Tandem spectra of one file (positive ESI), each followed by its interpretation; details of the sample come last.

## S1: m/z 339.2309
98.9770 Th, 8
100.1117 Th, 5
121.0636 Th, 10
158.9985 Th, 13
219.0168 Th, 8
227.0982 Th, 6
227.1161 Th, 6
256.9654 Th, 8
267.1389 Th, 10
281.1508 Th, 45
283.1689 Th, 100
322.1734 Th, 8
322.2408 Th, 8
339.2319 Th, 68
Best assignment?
Ion formula C23H31O2+; adduct and structure open. Another ion of the same compound would help confirm this. Retention 3.3 min.
Assigned peaks: m/z 339.2319 precursor; m/z 283.1689 C19H23O2+ (loss of C4H8); m/z 267.1389 C18H19O2+ (loss of C5H12)

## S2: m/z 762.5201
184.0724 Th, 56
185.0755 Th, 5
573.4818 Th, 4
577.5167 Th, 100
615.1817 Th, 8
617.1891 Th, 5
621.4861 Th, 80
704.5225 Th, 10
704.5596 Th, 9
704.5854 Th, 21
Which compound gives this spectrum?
Ion C40H77NO10P+, likely [M+H]+ of C40H76NO10P; structure open. Likely class: Glycerophospholipids. Retention 5.8 min.
Assigned peaks: m/z 704.5225 C38H75NO8P+ (loss of C2H2O2); m/z 621.4861 C34H70O7P+ (loss of C6H7NO3); m/z 577.5167 C37H69O4+ (loss of C3H8NO6P); m/z 184.0724 C5H15NO4P+

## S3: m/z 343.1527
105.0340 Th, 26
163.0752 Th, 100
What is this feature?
Ion formula C20H23O5+; adduct and structure open. Likely class: Benzene and substituted derivatives. Retention 0.9 min.
Assigned peaks: m/z 163.0752 C10H11O2+ (loss of C10H12O3); m/z 105.0340 C7H5O+

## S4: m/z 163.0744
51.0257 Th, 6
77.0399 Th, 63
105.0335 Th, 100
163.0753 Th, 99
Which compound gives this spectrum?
Ion formula C10H11O2+; adduct and structure open. Possibly formed in the source. Retention 0.9 min.
Assigned peaks: m/z 163.0753 precursor; m/z 105.0335 C7H5O+ (loss of C3H6O)

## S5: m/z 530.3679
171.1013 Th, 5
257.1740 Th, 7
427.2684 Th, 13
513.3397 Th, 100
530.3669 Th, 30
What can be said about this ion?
Ion C28H52NO8+, likely [M+NH4]+ of C28H48O8; structure open. Retention 1.9 min.
Possible structures for C28H48O8 [M+NH4]+ (probability): CC1(C)COC(=O)CCCCCCCC(=O)OCC(C)(C)COC(=O)CCCCCCCC(=O)OC1 (in silico), p=0.14; none of these, p=0.86
Assigned peaks: m/z 530.3669 precursor; m/z 513.3397 C28H49O8+ (loss of NH3); m/z 427.2684 C23H39O7+ (loss of C5H13NO); m/z 257.1740 C14H25O4+; m/z 171.1013 C9H15O3+

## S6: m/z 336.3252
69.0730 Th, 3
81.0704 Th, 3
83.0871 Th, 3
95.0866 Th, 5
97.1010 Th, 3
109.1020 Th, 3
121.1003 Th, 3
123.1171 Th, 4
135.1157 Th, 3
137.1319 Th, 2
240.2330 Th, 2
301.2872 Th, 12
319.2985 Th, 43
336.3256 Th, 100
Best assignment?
Ion formula C22H42NO+; adduct and structure open. Retention 3.9 min.
Assigned peaks: m/z 336.3256 precursor; m/z 319.2985 C22H39O+ (loss of NH3); m/z 301.2872 C22H37+ (loss of H2O + NH3); m/z 240.2330 C15H30NO+ (loss of C7H12); m/z 137.1319 C10H17+ (loss of C12H25NO); m/z 123.1171 C9H15+; m/z 121.1003 C9H13+; m/z 109.1020 C8H13+; m/z 97.1010 C7H13+; m/z 81.0704 C6H9+

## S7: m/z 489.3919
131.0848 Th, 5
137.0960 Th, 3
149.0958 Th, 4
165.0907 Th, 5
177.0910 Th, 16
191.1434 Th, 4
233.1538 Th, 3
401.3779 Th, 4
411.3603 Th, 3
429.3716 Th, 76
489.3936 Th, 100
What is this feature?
Ion formula C31H53O4+; adduct and structure open. Retention 5.7 min.
Assigned peaks: m/z 489.3936 precursor; m/z 429.3716 C29H49O2+ (loss of C2H4O2); m/z 411.3603 C29H47O+ (loss of C2H6O3); m/z 401.3779 C28H49O+ (loss of C3H4O3); m/z 233.1538 C15H21O2+; m/z 191.1434 C13H19O+; m/z 177.0910 C11H13O2+; m/z 165.0907 C10H13O2+; m/z 149.0958 C10H13O+; m/z 137.0960 C9H13O+; m/z 131.0848 C10H11+

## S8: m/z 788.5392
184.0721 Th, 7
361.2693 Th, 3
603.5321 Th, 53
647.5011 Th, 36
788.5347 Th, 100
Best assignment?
Level 3: PS 36:2 | C42H78NO10P | [M+H]+. Sum composition; the individual chains are not resolved. Retention 5.9 min.
Assigned peaks: m/z 788.5347 precursor; m/z 647.5011 C36H72O7P+ (loss of C6H7NO3); m/z 603.5321 C39H71O4+ (loss of C3H8NO6P)

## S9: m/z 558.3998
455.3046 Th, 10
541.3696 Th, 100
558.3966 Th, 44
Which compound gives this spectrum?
C29H53N5NaO4+ fits the precursor and fragments; [M+Na]+ of C29H53N5O4. Structure not assigned. Retention 2.6 min.
Assigned peaks: m/z 558.3966 precursor; m/z 541.3696 C29H50N4NaO4+ (loss of NH3)

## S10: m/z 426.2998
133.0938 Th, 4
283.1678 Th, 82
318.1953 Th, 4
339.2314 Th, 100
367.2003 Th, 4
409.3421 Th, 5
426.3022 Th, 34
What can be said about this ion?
Ion formula C27H40NO3+; adduct and structure open. Retention 1.6 min.
Assigned peaks: m/z 426.3022 precursor; m/z 339.2314 C23H31O2+ (loss of C4H9NO); m/z 283.1678 C19H23O2+ (loss of C8H17NO)

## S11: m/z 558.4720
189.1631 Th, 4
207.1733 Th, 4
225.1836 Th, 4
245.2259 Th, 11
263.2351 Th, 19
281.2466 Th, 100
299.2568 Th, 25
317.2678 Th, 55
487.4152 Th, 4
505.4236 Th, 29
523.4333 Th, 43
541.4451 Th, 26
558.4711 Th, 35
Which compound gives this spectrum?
Best ion formula, uncertain: C32H64NO6+. Retention 1.8 min.
Assigned peaks: m/z 558.4711 precursor; m/z 541.4451 C32H61O6+ (loss of NH3); m/z 523.4333 C32H59O5+ (loss of H2O + NH3); m/z 505.4236 C32H57O4+ (loss of 2 H2O + NH3); m/z 487.4152 C32H55O3+ (loss of H9NO3); m/z 317.2678 C18H37O4+; m/z 299.2568 C18H35O3+; m/z 281.2466 C18H33O2+; m/z 245.2259 C18H29+; m/z 225.1836 C14H25O2+; m/z 207.1733 C14H23O+; m/z 189.1631 C14H21+

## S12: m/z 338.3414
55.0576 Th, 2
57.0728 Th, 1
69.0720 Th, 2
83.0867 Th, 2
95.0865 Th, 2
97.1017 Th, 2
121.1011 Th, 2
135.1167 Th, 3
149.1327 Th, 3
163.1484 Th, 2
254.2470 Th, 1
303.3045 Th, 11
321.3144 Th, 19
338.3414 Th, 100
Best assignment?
Ion formula C22H44NO+; adduct and structure open. Likely class: Fatty Acyls. Retention 4.5 min.
Assigned peaks: m/z 338.3414 precursor; m/z 321.3144 C22H41O+ (loss of NH3); m/z 303.3045 C22H39+ (loss of H2O + NH3); m/z 254.2470 C16H32NO+ (loss of C6H12); m/z 163.1484 C12H19+ (loss of C10H25NO); m/z 149.1327 C11H17+ (loss of C11H27NO); m/z 135.1167 C10H15+; m/z 121.1011 C9H13+; m/z 97.1017 C7H13+

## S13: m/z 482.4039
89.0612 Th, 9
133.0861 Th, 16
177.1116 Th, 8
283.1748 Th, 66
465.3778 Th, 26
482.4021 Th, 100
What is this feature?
Ion C25H56NO7+, likely [M+NH4]+ of C25H52O7; structure open. Likely class: Organooxygen compounds. Retention 2.1 min.
Possible structures for C25H52O7 [M+NH4]+ (probability): CCCCCCCCCCCCCOCCOCCOCCOCCOCCOCCO, p=0.22; CCCCCCCCCCCC(C)OCCOCCOCCOCCOCCOCCO (in silico), p=0.10; none of these, p=0.68
Assigned peaks: m/z 482.4021 precursor; m/z 465.3778 C25H53O7+ (loss of NH3); m/z 283.1748 C12H27O7+ (loss of C13H29N)

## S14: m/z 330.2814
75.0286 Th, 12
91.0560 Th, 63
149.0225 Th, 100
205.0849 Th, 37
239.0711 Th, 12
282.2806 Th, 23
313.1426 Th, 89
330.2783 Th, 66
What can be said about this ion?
Unassigned. Retention 3.2 min.

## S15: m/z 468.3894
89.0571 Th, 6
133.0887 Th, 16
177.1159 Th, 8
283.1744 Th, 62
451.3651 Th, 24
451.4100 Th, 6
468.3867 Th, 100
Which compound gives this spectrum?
Ion formula C24H54NO7+; adduct and structure open. Likely class: Organooxygen compounds. Retention 3.7 min.
Assigned peaks: m/z 468.3867 precursor; m/z 451.3651 C24H51O7+ (loss of NH3); m/z 283.1744 C12H27O7+ (loss of C12H27N)

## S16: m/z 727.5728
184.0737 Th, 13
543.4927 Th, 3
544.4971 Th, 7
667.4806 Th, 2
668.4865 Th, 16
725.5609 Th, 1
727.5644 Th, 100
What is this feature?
Level 3: SM 36:3;O2 | C41H79N2O6P | [M+H]+. Retention 5.9 min.
Assigned peaks: m/z 184.0737 C5H15NO4P+

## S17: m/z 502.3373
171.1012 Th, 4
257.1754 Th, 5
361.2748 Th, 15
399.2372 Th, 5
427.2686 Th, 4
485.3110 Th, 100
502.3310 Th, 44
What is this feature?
Ion C26H48NO8+, likely [M+NH4]+ of C26H44O8; structure open. Retention 1.3 min.
Assigned peaks: m/z 485.3110 C26H45O8+ (loss of NH3); m/z 427.2686 C23H39O7+ (loss of C3H9NO); m/z 399.2372 C21H35O7+ (loss of C5H13NO); m/z 361.2748 C23H37O3+ (loss of C3H11NO5); m/z 257.1754 C14H25O4+; m/z 171.1012 C9H15O3+

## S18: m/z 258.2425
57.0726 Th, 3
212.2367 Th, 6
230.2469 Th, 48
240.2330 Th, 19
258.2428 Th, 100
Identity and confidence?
Ion C15H32NO2+, likely [M+H]+ of C15H31NO2; structure open. Retention 1.3 min.
Assigned peaks: m/z 258.2428 precursor; m/z 240.2330 C15H30NO+ (loss of H2O); m/z 230.2469 C14H32NO+ (loss of CO); m/z 212.2367 C14H30N+ (loss of CH2O2)

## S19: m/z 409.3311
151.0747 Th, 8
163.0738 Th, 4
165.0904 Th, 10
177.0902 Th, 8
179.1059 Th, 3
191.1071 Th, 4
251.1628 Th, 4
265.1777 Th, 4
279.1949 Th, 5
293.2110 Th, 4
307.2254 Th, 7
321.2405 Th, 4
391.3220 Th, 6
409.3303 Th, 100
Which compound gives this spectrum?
Formula only (level 4): ion C25H45O4+; adduct uncertain. Retention 1.9 min.
Assigned peaks: m/z 409.3303 precursor; m/z 391.3220 C25H43O3+ (loss of H2O); m/z 321.2405 C20H33O3+ (loss of C5H12O); m/z 307.2254 C19H31O3+ (loss of C6H14O); m/z 293.2110 C18H29O3+ (loss of C7H16O); m/z 279.1949 C17H27O3+ (loss of C8H18O); m/z 251.1628 C15H23O3+ (loss of C10H22O); m/z 191.1071 C12H15O2+; m/z 179.1059 C11H15O2+; m/z 177.0902 C11H13O2+; m/z 165.0904 C10H13O2+; m/z 151.0747 C9H11O2+

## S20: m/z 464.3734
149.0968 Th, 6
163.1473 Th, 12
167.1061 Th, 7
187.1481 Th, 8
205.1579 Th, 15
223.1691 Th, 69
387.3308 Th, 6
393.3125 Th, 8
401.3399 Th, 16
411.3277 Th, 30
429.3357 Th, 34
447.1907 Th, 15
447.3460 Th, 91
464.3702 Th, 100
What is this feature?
Best ion formula, uncertain: C28H50NO4+. Retention 1.6 min.
Assigned peaks: m/z 464.3702 precursor; m/z 447.3460 C28H47O4+ (loss of NH3); m/z 429.3357 C28H45O3+ (loss of H2O + NH3); m/z 411.3277 C28H43O2+ (loss of 2 H2O + NH3); m/z 401.3399 C27H45O2+ (loss of CH5NO2); m/z 223.1691 C14H23O2+; m/z 205.1579 C14H21O+; m/z 187.1481 C14H19+; m/z 167.1061 C10H15O2+; m/z 163.1473 C12H19+; m/z 149.0968 C10H13O+

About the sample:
Organism or sample type: Homo sapiens
Study design: Postmortem serum from infants who died of Sudden Infant Death Syndrome was compared with control infants by lipidomics. Pooled plasma, experiment pool and lipid standard runs serve as quality and reference samples.
Clinical group: control (non-SIDS death)
Method: positive mode
Material: postmortem serum
Title: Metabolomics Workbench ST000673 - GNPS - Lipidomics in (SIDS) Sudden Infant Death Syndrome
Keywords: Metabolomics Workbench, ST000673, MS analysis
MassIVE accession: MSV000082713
